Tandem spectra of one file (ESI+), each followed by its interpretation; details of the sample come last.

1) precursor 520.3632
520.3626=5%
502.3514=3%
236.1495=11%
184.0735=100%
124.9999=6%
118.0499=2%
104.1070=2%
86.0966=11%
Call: No annotation. It comes off at 587 s.

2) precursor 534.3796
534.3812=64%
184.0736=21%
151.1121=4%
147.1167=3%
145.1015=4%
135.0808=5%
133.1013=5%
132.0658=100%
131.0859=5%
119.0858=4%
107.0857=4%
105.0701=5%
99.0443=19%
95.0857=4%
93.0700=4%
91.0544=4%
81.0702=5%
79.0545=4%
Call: Ion formula probably C31H52NO6+. It comes off at 588 s.

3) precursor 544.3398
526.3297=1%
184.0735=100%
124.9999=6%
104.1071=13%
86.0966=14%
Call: lysophosphatidylcholine; LPC 20:4; C28H50NO7P; [M+H]+. It comes off at 588 s.

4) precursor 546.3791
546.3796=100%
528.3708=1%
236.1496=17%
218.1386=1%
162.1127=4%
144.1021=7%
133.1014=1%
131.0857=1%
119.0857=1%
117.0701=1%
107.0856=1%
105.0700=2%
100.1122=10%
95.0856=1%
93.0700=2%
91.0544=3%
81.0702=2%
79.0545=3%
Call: Level 3: LDGTS 22:6 | C32H51NO6 | [M+H]+. The chain is known only by its carbons and double bonds. It comes off at 584 s.

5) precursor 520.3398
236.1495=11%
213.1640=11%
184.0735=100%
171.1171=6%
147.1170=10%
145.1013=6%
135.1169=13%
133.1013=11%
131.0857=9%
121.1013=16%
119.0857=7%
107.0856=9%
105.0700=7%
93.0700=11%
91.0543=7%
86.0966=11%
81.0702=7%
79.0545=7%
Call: Level 3: LPC 18:2 | C26H50NO7P | [M+H]+. It comes off at 588 s.

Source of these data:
Source given for the study: Ocean Environmental Samples
Instrument: Q Exactive
Run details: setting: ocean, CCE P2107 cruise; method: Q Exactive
Study: 220420 CCEP2107JA EnvMetabOrbi
